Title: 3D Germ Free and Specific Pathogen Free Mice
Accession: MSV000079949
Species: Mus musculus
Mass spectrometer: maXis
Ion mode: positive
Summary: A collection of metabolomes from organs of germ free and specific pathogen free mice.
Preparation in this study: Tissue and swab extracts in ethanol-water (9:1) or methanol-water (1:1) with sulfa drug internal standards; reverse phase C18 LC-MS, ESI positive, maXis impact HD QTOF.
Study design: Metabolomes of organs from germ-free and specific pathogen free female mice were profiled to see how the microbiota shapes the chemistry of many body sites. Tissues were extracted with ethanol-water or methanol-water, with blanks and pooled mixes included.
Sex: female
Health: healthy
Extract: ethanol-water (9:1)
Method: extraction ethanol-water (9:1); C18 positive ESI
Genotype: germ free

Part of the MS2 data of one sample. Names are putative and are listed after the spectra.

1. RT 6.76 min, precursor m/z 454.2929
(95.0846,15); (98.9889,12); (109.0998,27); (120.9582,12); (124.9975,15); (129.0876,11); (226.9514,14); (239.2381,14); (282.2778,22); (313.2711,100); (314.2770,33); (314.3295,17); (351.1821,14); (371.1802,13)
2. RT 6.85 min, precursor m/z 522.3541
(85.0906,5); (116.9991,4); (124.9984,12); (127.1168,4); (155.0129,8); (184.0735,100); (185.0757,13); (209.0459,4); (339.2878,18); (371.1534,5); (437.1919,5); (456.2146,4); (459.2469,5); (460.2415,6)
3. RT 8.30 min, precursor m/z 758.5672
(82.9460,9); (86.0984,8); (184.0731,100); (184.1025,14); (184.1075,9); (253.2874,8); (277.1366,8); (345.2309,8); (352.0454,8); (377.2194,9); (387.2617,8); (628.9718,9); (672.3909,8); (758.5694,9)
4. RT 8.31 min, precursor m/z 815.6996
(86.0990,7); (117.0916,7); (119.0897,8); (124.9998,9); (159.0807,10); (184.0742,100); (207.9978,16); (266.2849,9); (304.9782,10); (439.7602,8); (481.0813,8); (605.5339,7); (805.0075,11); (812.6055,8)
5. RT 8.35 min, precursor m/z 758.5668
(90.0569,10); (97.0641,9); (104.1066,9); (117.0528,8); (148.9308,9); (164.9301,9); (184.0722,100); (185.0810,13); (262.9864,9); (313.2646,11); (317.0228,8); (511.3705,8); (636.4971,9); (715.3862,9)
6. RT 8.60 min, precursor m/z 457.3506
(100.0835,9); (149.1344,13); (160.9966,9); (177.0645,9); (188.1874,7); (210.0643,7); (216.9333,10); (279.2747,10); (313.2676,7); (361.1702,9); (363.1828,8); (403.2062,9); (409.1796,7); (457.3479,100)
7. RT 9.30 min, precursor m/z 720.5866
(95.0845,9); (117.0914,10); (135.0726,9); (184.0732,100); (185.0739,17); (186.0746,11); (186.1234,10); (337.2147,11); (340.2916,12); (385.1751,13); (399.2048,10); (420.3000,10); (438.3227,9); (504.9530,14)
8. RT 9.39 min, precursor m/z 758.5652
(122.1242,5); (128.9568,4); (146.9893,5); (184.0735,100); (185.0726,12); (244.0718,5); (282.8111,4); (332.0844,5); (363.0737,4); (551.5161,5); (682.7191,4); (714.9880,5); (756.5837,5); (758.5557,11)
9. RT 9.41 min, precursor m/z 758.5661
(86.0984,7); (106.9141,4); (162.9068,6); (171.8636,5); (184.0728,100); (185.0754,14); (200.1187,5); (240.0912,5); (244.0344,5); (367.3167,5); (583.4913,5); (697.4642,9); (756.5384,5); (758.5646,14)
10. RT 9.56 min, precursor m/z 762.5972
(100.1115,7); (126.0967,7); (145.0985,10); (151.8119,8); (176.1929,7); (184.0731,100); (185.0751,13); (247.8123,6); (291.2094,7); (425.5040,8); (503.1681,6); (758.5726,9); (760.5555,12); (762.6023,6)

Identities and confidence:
1 (454.2929): Level 3: LPE 16:0 | C21H44NO7P | [M+H]+.
Assigned peaks: m/z 95.0846 C7H11+; m/z 239.2381 C16H31O+; m/z 282.2778 C18H36NO+
2 (522.3541): Level 3: LPC 18:1 | C26H52NO7P | [M+H]+.
Assigned peaks: m/z 184.0735 C5H15NO4P+; m/z 339.2878 C21H39O3+
3 (758.5672): PC 34:2, C42H80NO8P, [M+H]+; phosphatidylcholine by its class-specific fragments.
Assigned peaks: m/z 184.0731 C5H15NO4P+; m/z 253.2874 C18H37+; m/z 758.5694 precursor
4 (815.6996): Level 3: SM 42:1;O2 | C47H95N2O6P | [M+H]+. Sum composition; the individual chains are not resolved.
Assigned peaks: m/z 117.0916 C6H13O2+; m/z 124.9998 C2H6O4P+; m/z 159.0807 C11H11O+; m/z 184.0742 C5H15NO4P+; m/z 266.2849 C18H36N+
5 (758.5668): [M+H]+ of PC 34:2, C42H80NO8P (rule-based lipid annotation).
Assigned peaks: m/z 97.0641 C6H9O+; m/z 104.1066 C5H14NO+; m/z 184.0722 C5H15NO4P+; m/z 185.0810 C9H13O4+
6 (457.3506): No annotation.
7 (720.5866): ether phosphatidylcholine; PC O-32:0; C40H82NO7P; [M+H]+.
Assigned peaks: m/z 117.0914 C6H13O2+; m/z 184.0732 C5H15NO4P+
8 (758.5652): Level 3: PC 34:2 | C42H80NO8P | [M+H]+. Sum composition; the individual chains are not resolved.
Assigned peaks: m/z 184.0735 C5H15NO4P+; m/z 244.0718 C10H15NO4P+; m/z 551.5161 C39H67O+
9 (758.5661): Fragments are those of a phosphatidylcholine. Mass fits PC 34:2, C42H80NO8P, as [M+H]+.
Assigned peaks: m/z 184.0728 C5H15NO4P+; m/z 758.5646 precursor
10 (762.5972): phosphatidylcholine; PC 34:0; C42H84NO8P; [M+H]+.
Assigned peaks: m/z 100.1115 C6H14N+; m/z 184.0731 C5H15NO4P+; m/z 762.6023 precursor
